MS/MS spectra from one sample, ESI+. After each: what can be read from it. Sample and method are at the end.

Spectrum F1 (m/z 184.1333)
184.133 100 precursor | 167.107 17 C10H15O2+ (loss of NH3)
166.123 54 C10H16NO+ (loss of H2O) | 166.086 36
166.049 7 | 149.096 42 C10H13O+ (loss of H2O + NH3)
148.112 48 C10H14N+ (loss of 2 H2O) | 142.123 14 C8H16NO+ (loss of C2H2O)
142.050 19 | 139.111 6 C9H15O+ (loss of CH3NO)
138.091 59 C8H12NO+ (loss of C2H6O) | 137.096 13 C9H13O+ (loss of CH5NO)
131.085 22 C10H11+ (loss of 2 H2O + NH3) | 125.060 13 C7H9O2+ (loss of C3H9N)
124.112 7 C8H14N+ (loss of C2H4O2) | 124.076 34 C7H10NO+ (loss of C3H8O)
123.117 21 C9H15+ (loss of CH3NO2) | 121.101 72 C9H13+ (loss of CH5NO2)
121.065 14 C8H9O+ (loss of C2H9NO) | 110.060 10 C6H8NO+ (loss of C4H10O)
109.101 30 C8H13+ (loss of C2H5NO2) | 107.086 21 C8H11+ (loss of C2H7NO2)
105.070 17 C8H9+ (loss of C2H9NO2) | 100.076 11 C5H10NO+ (loss of C5H8O)
95.086 21 C7H11+ (loss of C3H7NO2) | 93.070 46 C7H9+ (loss of C3H9NO2)
81.070 47 C6H9+ | 79.055 17 C6H7+
What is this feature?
Ion formula C10H18NO2+; adduct and structure open. Elutes at 185 s.

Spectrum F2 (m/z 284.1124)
284.113 31 precursor | 266.178 3
266.143 11 | 266.102 100 C13H16NO5+ (loss of H2O)
266.071 3 | 248.090 6
248.058 3 | 238.107 27 C12H16NO4+ (loss of CH2O2)
224.128 2 | 220.134 3
220.097 13 C12H14NO3+ (loss of CH2O2 + H2O) | 220.061 2
194.118 2 | 193.122 3
192.102 26 C11H14NO2+ (loss of C2H4O4) | 178.086 2
164.107 2 | 151.076 10 C9H11O2+
149.096 2 | 133.065 6 C9H9O+
131.086 3 | 123.080 2
110.061 2 | 107.086 16 C8H11+
105.070 3 | 95.086 2
89.060 4 | 84.081 2
What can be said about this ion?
Likely formula C13H17NO6 ([M+H]+, ion C13H18NO6+). Elutes at 189 s.

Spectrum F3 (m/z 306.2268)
306.229 78 precursor | 288.217 100 C15H30NO4+ (loss of H2O)
288.161 12 | 288.126 9
270.206 16 C15H28NO3+ (loss of 2 H2O) | 262.180 10
260.165 6 | 260.130 5
252.195 6 C15H26NO2+ (loss of 3 H2O) | 234.186 4 C15H24NO+ (loss of H8O4)
228.196 5 C13H26NO2+ (loss of C2H6O3) | 226.217 14 C14H28NO+ (loss of CH4O4)
208.206 6 C14H26N+ (loss of CH6O5) | 205.098 6
188.071 11 | 175.148 9 C13H19+
152.071 7 C8H10NO2+ | 133.101 7 C10H13+
121.101 12 C9H13+ | 119.085 7 C9H11+
109.101 4 C8H13+ | 107.086 9 C8H11+
97.065 4 | 95.086 12 C7H11+
93.070 10 C7H9+ | 91.054 4 C7H7+
81.070 10 C6H9+ | 79.055 6 C6H7+
Annotation?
Likely formula C15H31NO5 ([M+H]+, ion C15H32NO5+). Elutes at 198 s.

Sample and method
Source given for the study: environmental samples
Acquired on: Q Exactive
Material: seawater dissolved organic matter
Method: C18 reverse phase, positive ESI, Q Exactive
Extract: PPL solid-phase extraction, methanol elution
Latitude and longitude as deposited: 34.85 N, 121.56 W
Title: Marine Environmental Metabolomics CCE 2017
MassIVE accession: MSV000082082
